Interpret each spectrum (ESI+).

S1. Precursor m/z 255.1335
81.034	15	C5H5O+
97.065	18	C6H9O+
152.071	79	C8H10NO2+
178.086	11	C10H12NO2+ loss of C2H7NO2
192.102	24	C11H14NO2+ loss of CH5NO2
195.113	100	C10H15N2O2+ loss of C2H4O2
220.097	7	C12H14NO3+ loss of H2O + NH3
237.125	6	C12H17N2O3+ loss of H2O
238.107	42	C12H16NO4+ loss of NH3
255.133	76	C12H19N2O4+ (precursor)
Annotation: Composition C12H19N2O4+; not identified further. Estimated probability 0.99. tR 3.6 min.
Possible structures for C12H18N2O4 [M+H]+ (probability): NCCCNC(Cc1ccc(O)c(O)c1)C(=O)O (in silico): 12%; not listed: 88%

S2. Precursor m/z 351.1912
84.081	5	C5H10N+
102.092	4	C5H12NO+
103.055	11	C8H7+
120.102	20	C5H14NO2+
127.087	5	C6H11N2O+
131.049	92	C9H7O+
185.129	100	C9H17N2O2+
214.086	9
315.170	91	C18H23N2O3+ loss of 2 H2O
333.178	4
Annotation: Ion C18H27N2O5+, likely [M+H]+ of C18H26N2O5; structure open. Likely class: Carboxylic acids and derivatives. Estimated probability 0.93. tR 4.2 min.

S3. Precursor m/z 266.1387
159.068	43	C10H9NO+•
160.076	67	C10H10NO+
176.070	4
188.107	15	C12H14NO+ loss of C2H6O3
202.123	33	C13H16NO+ loss of CH2O2 + H2O
212.107	5	C14H14NO+ loss of 3 H2O
230.117	100	C14H16NO2+ loss of 2 H2O
248.128	52	C14H18NO3+ loss of H2O
Annotation: Composition C14H20NO4+; not identified further. Estimated probability 1.00. tR 4.0 min.

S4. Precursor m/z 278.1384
218.118	3
228.102	10	C14H14NO2+ loss of CH6O2
246.112	100	C14H16NO3+ loss of CH4O
278.139	19	C15H20NO4+ (precursor)
Annotation: Ion C15H20NO4+, likely [M+H]+ of C15H19NO4; structure open. Estimated probability 0.88. tR 4.1 min.

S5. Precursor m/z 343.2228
125.071	3	C6H9N2O+
137.060	3	C8H9O2+
196.133	2
218.153	2
236.164	5	C14H22NO2+
254.174	4
264.159	23	C15H22NO3+ loss of C2H9NO2
282.170	30	C15H24NO4+ loss of C2H7NO
325.212	12	C17H29N2O4+ loss of H2O
343.223	100	C17H31N2O5+ (precursor)
Annotation: Best ion formula, uncertain: C17H31N2O5+. Estimated probability 0.63. tR 3.9 min.

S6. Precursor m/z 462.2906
86.097	7
87.045	17	C4H7O2+
89.060	100	C4H9O2+
101.060	16	C5H9O2+
133.086	93	C6H13O3+
145.086	25	C7H13O3+
177.113	14	C8H17O4+
189.113	5	C9H17O4+
444.176	7
445.264	27	C19H41O11+ loss of NH3
Annotation: Ion C19H44NO11+, likely [M+NH4]+ of C19H40O11; structure open. Likely class: Glycerolipids. Estimated probability 0.96. tR 3.6 min.
Possible structures for C19H40O11 [M+NH4]+ (probability): OCCOCCOCCOCCOCC(O)COCCOCCOCCOCCO (in silico): 6%; OCCOCCOCCOCCOCCOCC(O)COCCOCCOCCO (in silico): 5%; not listed: 89%

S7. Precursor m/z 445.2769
115.087	50	C5H11N2O+
143.118	100	C7H15N2O+
159.076	51	C6H11N2O3+
171.113	97	C8H15N2O2+
176.103	44	C6H14N3O3+
214.155	28	C10H20N3O2+
258.145	74	C11H20N3O4+
270.181	39	C13H24N3O3+
275.171	30	C11H23N4O4+
402.271	34	C18H36N5O5+ loss of HNCO
Annotation: Ion C19H37N6O6+, likely [M+H]+ of C19H36N6O6; structure open. Estimated probability 1.00. tR 3.5 min.

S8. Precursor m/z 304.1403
100.076	5	C5H10NO+
101.060	6	C5H9O2+
109.065	4
150.077	100	C6H8N5+
176.057	5	C7H6N5O+
187.050	3
251.129	4
258.111	6
286.131	11	C14H16N5O2+ loss of H2O
304.139	49	C14H18N5O3+ (precursor)
Annotation: Formula only (level 4): C14H17N5O3, [M+H]+. tR 4.1 min.

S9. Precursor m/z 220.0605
82.066	1
118.065	3	C8H8N+
146.060	13	C9H8NO+ loss of C2H2O3
164.071	11	C9H10NO2+ loss of C2O2
174.055	8	C10H8NO2+ loss of CH2O2
175.063	7	C10H9NO2+•
185.117	2
192.065	12	C10H10NO3+ loss of CO
202.083	1
220.060	100	C11H10NO4+ (precursor)
Annotation: Composition C11H10NO4+; not identified further. Estimated probability 0.99. tR 4.1 min.
Possible structures for C11H9NO4 [M+H]+ (probability): 2-(1-methyl-2,3-dioxoindol-5-yl)acetic acid, CN1C(=O)C(=O)c2cc(CC(=O)O)ccc21: 10%; not listed: 90%

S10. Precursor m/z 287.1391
198.092	10	C13H12NO+ loss of C3H7NO2
198.128	37	C14H16N+ loss of C2H3NO3
224.107	30	C15H14NO+ loss of CH5NO2
226.123	18	C15H16NO+ loss of CH3NO2
242.118	22	C15H16NO2+ loss of CH3NO
243.149	19	C15H19N2O+ loss of CO2
252.102	26	C16H14NO2+ loss of H2O + NH3
269.128	10	C16H17N2O2+ loss of H2O
270.112	100	C16H16NO3+ loss of NH3
287.139	54	C16H19N2O3+ (precursor)
Annotation: Composition C16H19N2O3+; not identified further. Estimated probability 1.00. tR 4.2 min.

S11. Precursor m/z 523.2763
86.097	10	C5H12N+
98.061	19	C5H8NO+
116.071	85	C5H10NO2+
120.081	80	C8H10N+
132.102	25	C6H14NO2+
215.139	32	C10H19N2O3+
233.150	48	C10H21N2O4+
263.139	100	C14H19N2O3+
291.134	53	C15H19N2O4+
392.181	10	C19H26N3O6+
Annotation: Ion C25H39N4O8+, likely [M+H]+ of C25H38N4O8; structure open. Estimated probability 1.00. tR 4.4 min.

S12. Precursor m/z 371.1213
82.066	17	C5H8N+
97.089	16
122.060	5	C7H8NO+
150.055	8	C8H8NO2+
309.121	7	C16H18N2NaO3+ loss of CH2O3
327.131	39	C16H20N2NaO4+ loss of CO2
329.032	7
335.106	5
353.156	5
371.122	100	C17H20N2NaO6+ (precursor)
Annotation: Composition C17H20N2NaO6+; not identified further. Another ion of the same compound would help confirm this. Estimated probability 0.97. tR 4.0 min.

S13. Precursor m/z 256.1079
86.097	4
210.102	44	C13H12N3+ loss of CH2O2
238.097	100	C14H12N3O+ loss of H2O
256.108	67	C14H14N3O2+ (precursor)
Annotation: Composition C14H14N3O2+; not identified further. Estimated probability 0.98. tR 3.7 min.

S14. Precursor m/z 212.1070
153.070	12	C12H9+ loss of C2H5NO
156.088	10
167.086	16	C13H11+ loss of CH3NO
192.081	12
193.089	6
194.097	100	C14H12N+ loss of H2O
212.107	84	C14H14NO+ (precursor)
Annotation: Ion C14H14NO+, likely [M+H]+ of C14H13NO; structure open. Estimated probability 0.71. tR 4.3 min.
Possible structures for C14H13NO [M+H]+ (probability): 2-amino-1-(4-phenylphenyl)ethanone, NCC(=O)c1ccc(-c2ccccc2)cc1: 23%; not listed: 77%

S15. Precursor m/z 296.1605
162.103	14	C9H12N3+
193.097	7	C10H13N2O2+
201.102	17	C12H13N2O+ loss of C2H9NO3
209.128	6	C11H17N2O2+ loss of C3H5NO2
218.129	21	C12H16N3O+ loss of C2H6O3
219.114	9	C12H15N2O2+ loss of C2H7NO2
234.124	100	C12H16N3O2+ loss of C2H6O2
260.139	49	C14H18N3O2+ loss of 2 H2O
278.150	15	C14H20N3O3+ loss of H2O
296.160	74	C14H22N3O4+ (precursor)
Annotation: Ion C14H22N3O4+, likely [M+H]+ of C14H21N3O4; structure open. Estimated probability 0.89. tR 3.5 min.

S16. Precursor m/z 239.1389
126.055	14	C6H8NO2+
134.060	3
148.112	9	C10H14N+ loss of C2H5NO3
152.070	6	C8H10NO2+ loss of C4H9NO
194.117	100	C11H16NO2+ loss of CH3NO
222.112	28	C12H16NO3+ loss of NH3
Annotation: Composition C12H19N2O3+; not identified further. Estimated probability 0.91. tR 3.7 min.
Possible structures for C12H15NO3 [M+NH4]+ (probability): CCC(C)C1C(=O)OCc2ccc(C=O)n21: 17%; CC(C)CC1C(=O)OCc2ccc(C=O)n21: 9%; not listed: 74%

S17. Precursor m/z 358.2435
86.097	22
88.076	15
89.060	71	C4H9O2+
103.076	100	C5H11O2+
132.102	11
133.086	45	C6H13O3+
144.065	14
147.102	35	C7H15O3+
177.112	11	C8H17O4+
341.216	27
Annotation: Composition C15H36NO8+; not identified further. Likely class: Organooxygen compounds. Estimated probability 0.99. tR 4.0 min.

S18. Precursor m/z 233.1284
145.101	2
159.116	2
173.108	13	C11H13N2+ loss of C2H4O2
187.112	2
187.124	2
215.118	52	C13H15N2O+ loss of H2O
233.129	100	C13H17N2O2+ (precursor)
Annotation: Composition C13H17N2O2+; not identified further. Estimated probability 0.99. tR 4.1 min.

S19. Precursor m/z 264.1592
121.029	8	C7H5O2+
133.065	5	C9H9O+
161.060	11	C10H9O2+
174.055	4
205.086	100	C12H13O3+ loss of C3H9N
264.160	18	C15H22NO3+ (precursor)
Annotation: Ion C15H22NO3+, likely [M]+ of C15H22NO3; structure open. Estimated probability 0.85. tR 4.4 min.
Possible structures for C15H22NO3 [M]+ (probability): COc1ccc(C=CC(=O)OCC[N+](C)(C)C)cc1: 8%; COc1ccccc1C=CC(=O)OCC[N+](C)(C)C (in silico): 3%; not listed: 89%

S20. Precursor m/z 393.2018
134.060	10	C8H8NO+
148.076	8	C9H10NO+
152.071	17	C8H10NO2+
164.071	16	C9H10NO2+
240.139	11	C16H18NO+
260.164	8	C16H22NO2+
268.133	8	C17H18NO2+
286.144	71	C17H20NO3+
304.154	54	C17H22NO4+ loss of C3H7NO2
393.202	100	C20H29N2O6+ (precursor)
Annotation: Ion C20H29N2O6+, likely [M+H]+ of C20H28N2O6; structure open. Estimated probability 0.76. tR 4.2 min.

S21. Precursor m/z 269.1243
84.045	100	C4H6NO+
109.065	5	C7H9O+
126.055	18	C6H8NO2+
144.066	5	C6H10NO3+
163.112	6
191.106	6
223.132	15
233.117	9
251.126	6
252.098	27	C11H14N3O4+ loss of NH3
Annotation: Ion C11H17N4O4+, likely [M+H]+ of C11H16N4O4; structure open. Estimated probability 0.79. tR 4.1 min.

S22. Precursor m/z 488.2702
87.045	21	C4H7O2+
89.060	100	C4H9O2+
99.045	63	C5H7O2+
117.055	10	C5H9O3+
125.060	22	C7H9O2+
133.086	64	C6H13O3+
145.050	26	C6H9O4+
158.081	8	C7H12NO3+
177.113	13	C8H17O4+
407.227	13	C19H35O9+ loss of CH7NO3
Annotation: Best ion formula, uncertain: C20H42NO12+. Estimated probability 0.65. tR 4.1 min.

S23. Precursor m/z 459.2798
87.045	7	C4H7O2+
89.060	100	C4H9O2+
133.086	56	C6H13O3+
177.112	10	C8H17O4+
Annotation: Composition C20H43O11+; not identified further. Likely class: Organooxygen compounds. Estimated probability 0.99. tR 4.1 min.

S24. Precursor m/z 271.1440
84.045	10	C4H6NO+
95.086	3	C7H11+
125.096	3	C8H13O+
165.092	3	C10H13O2+
175.112	3	C12H15O+ loss of C4H4N2O
235.133	3
238.110	3
253.133	67	C16H17N2O+ loss of H2O
254.114	4
271.145	100	C16H19N2O2+ (precursor)
Annotation: Ion C16H19N2O2+, likely [M+H]+ of C16H18N2O2; structure open. Estimated probability 0.80. tR 4.3 min.

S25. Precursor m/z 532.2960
81.034	9	C5H5O+
87.044	22	C4H7O2+
89.060	100	C4H9O2+
99.045	59	C5H7O2+
117.055	9	C5H9O3+
125.060	20	C7H9O2+
133.086	63	C6H13O3+
145.050	30	C6H9O4+
177.113	15	C8H17O4+
451.254	9	C21H39O10+ loss of CH7NO3
Annotation: Ion C22H46NO13+, likely [M+NH4]+ of C22H42O13; structure open. Estimated probability 0.94. tR 4.4 min.
Possible structures for C22H42O13 [M+NH4]+ (probability): O=C(O)CCC(=O)OCCOCCOCCOCCOCCOCCOCCOCCOCCO (in silico): 16%; not listed: 84%

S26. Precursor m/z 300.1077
83.050	4	C5H7O+
102.055	5	C4H8NO2+
121.029	56	C7H5O2+
127.039	9	C6H7O3+
138.055	4
148.060	5	C5H10NO4+
162.076	18	C6H12NO4+
180.087	100	C6H14NO5+
268.081	5	C12H14NO6+ loss of CH4O
282.097	14	C13H16NO6+ loss of H2O
Annotation: Ion C13H18NO7+, likely [M+H]+ of C13H17NO7; structure open. Likely class: Benzene and substituted derivatives. Estimated probability 0.96. tR 3.8 min.

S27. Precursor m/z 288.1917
118.086	5	C5H12NO2+
143.118	100	C7H15N2O+
171.113	32	C8H15N2O2+
217.155	6	C10H21N2O3+ loss of C3H5NO
Annotation: Ion C13H26N3O4+, likely [M+H]+ of C13H25N3O4; structure open. Estimated probability 0.90. tR 4.0 min.
Possible structures for C13H25N3O4 [M+H]+ (probability): Gly-Ile-Val, CCC(C)C(NC(=O)CN)C(=O)NC(C(=O)O)C(C)C: 23%; Gly-Leu-Val, CC(C)CC(NC(=O)CN)C(=O)NC(C(=O)O)C(C)C: 7%; not listed: 70%

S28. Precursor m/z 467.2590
84.082	5	C5H10N+
113.071	6	C5H9N2O+
140.068	5	C5H11NNaO2+
198.086	8
211.106	21	C8H16N2NaO3+
264.168	13
310.174	65
381.204	5
450.233	66	C19H33N5NaO6+ loss of NH3
467.261	100	C19H36N6NaO6+ (precursor)
Annotation: Ion C19H36N6NaO6+, likely [M+Na]+ of C19H36N6O6; structure open. Estimated probability 0.96. tR 3.5 min.

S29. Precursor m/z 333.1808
103.055	8	C8H7+
127.087	12	C6H11N2O+
131.049	94	C9H7O+
185.129	54	C9H17N2O2+
214.086	100	C13H12NO2+
243.027	6
271.084	5
315.131	5
315.170	68
333.182	28	C18H25N2O4+ (precursor)
Annotation: Composition C18H25N2O4+; not identified further. Another ion of the same compound would help confirm this. Estimated probability 0.94. tR 4.0 min.

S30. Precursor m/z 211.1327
93.070	8	C7H9+
95.050	31	C6H7O+
99.044	100	C5H7O2+
109.065	25	C7H9O+
135.080	14	C9H11O+ loss of C3H8O2
151.050	9
151.112	12	C10H15O+ loss of C2H4O2
153.091	11	C9H13O2+ loss of C3H6O
169.122	26	C10H17O2+ loss of C2H2O
193.061	9
Annotation: Composition C12H19O3+; not identified further. Estimated probability 1.00. tR 3.6 min.

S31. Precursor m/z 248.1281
146.060	3
159.068	76	C10H9NO+•
160.076	100	C10H10NO+ loss of C4H8O2
176.070	4	C10H10NO2+ loss of C4H8O
188.107	18	C12H14NO+ loss of C2H4O2
202.123	34	C13H16NO+ loss of CH2O2
212.107	6	C14H14NO+ loss of 2 H2O
230.117	69	C14H16NO2+ loss of H2O
248.128	10	C14H18NO3+ (precursor)
Annotation: Composition C14H18NO3+; not identified further. Estimated probability 0.99. tR 4.0 min.

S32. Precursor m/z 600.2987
86.097	100	C5H12N+
172.072	36
201.123	81
229.118	22
238.082	31
240.135	20
255.109	73
351.167	23	C17H19N8O+
483.220	23	C24H29ClFN8+
582.286	21	C29H38ClFN9O+ loss of H2O
Annotation: Formula only (level 4): C29H39ClFN9O2, [M+H]+. tR 3.8 min.

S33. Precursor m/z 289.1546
201.139	7	C13H17N2+ loss of C3H4O3
202.123	7	C13H16NO+ loss of C3H5NO2
229.134	100	C14H17N2O+ loss of C2H4O2
230.117	29	C14H16NO2+ loss of C2H5NO
248.127	4
271.108	5
271.144	47	C16H19N2O2+ loss of H2O
289.154	93	C16H21N2O3+ (precursor)
Annotation: Best ion formula, uncertain: C16H21N2O3+. Estimated probability 0.61. tR 3.8 min.

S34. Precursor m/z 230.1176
127.033	8
146.060	5	C9H8NO+ loss of C5H8O
146.092	5
159.068	100	C10H9NO+•
160.076	97	C10H10NO+ loss of C4H6O
188.107	15	C12H14NO+ loss of C2H2O
195.102	6
202.123	45	C13H16NO+ loss of CO
212.107	12	C14H14NO+ loss of H2O
230.118	81	C14H16NO2+ (precursor)
Annotation: Composition C14H16NO2+; not identified further. Estimated probability 1.00. tR 4.0 min.

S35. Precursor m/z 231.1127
144.081	3	C10H10N+ loss of C3H5NO2
171.092	16	C11H11N2+ loss of C2H4O2
172.099	6	C11H12N2+•
185.108	4	C12H13N2+ loss of CH2O2
186.115	2
187.123	14	C12H15N2+ loss of CO2
198.079	8	C12H10N2O+•
213.102	26	C13H13N2O+ loss of H2O
216.089	46	C12H12N2O2+•
231.113	100	C13H15N2O2+ (precursor)
Annotation: Ion C13H15N2O2+, likely [M+H]+ of C13H14N2O2; structure open. Estimated probability 0.96. tR 3.9 min.

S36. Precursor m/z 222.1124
106.066	5	C7H8N+
131.085	3
134.060	8	C8H8NO+ loss of C4H8O2
148.112	18	C10H14N+ loss of C2H2O3
152.071	13	C8H10NO2+ loss of C4H6O
176.106	4	C11H14NO+ loss of CH2O2
194.118	100	C11H16NO2+ loss of CO
204.101	3
222.112	11	C12H16NO3+ (precursor)
Annotation: Composition C12H16NO3+; not identified further. Estimated probability 1.00. tR 3.7 min.

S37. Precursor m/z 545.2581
84.082	5	C5H10N+
194.043	8	C7H9NNaO4+
296.094	6
313.118	10	C15H18N2NaO4+
331.125	11	C12H19N4O7+
370.178	5
386.169	4	C18H25N3NaO5+
388.149	6	C17H23N3NaO6+
432.174	43	C19H27N3NaO7+
545.261	100	C25H38N4NaO8+ (precursor)
Annotation: Ion C25H38N4NaO8+, likely [M+Na]+ of C25H38N4O8; structure open. Likely class: Carboxylic acids and derivatives. Another ion of the same compound would help confirm this. Estimated probability 0.93. tR 4.4 min.

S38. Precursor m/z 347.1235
166.050	12	C8H8NO3+
226.086	15	C14H12NO2+
241.098	25	C14H13N2O2+
268.096	12
283.107	13
287.103	25	C15H15N2O4+ loss of C2H4O2
301.118	28	C16H17N2O4+ loss of CH2O2
315.079	25
329.112	15
347.123	100	C17H19N2O6+ (precursor)
Annotation: Ion C17H19N2O6+, likely [M+H]+ of C17H18N2O6; structure open. Estimated probability 0.72. tR 4.1 min.
Possible structures for C17H18N2O6 [M+H]+ (probability): O=Cc1cc(CCC(=O)O)c(Cc2[nH]c(C=O)cc2CCC(=O)O)[nH]1: 15%; Miraxanthin V, O=C(O)C1=CC(=CC=NCCc2ccc(O)c(O)c2)CC(C(=O)O)N1: 7%; not listed: 78%

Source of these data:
Source given for the study: environmental samples
MS platform: Q Exactive
Preparation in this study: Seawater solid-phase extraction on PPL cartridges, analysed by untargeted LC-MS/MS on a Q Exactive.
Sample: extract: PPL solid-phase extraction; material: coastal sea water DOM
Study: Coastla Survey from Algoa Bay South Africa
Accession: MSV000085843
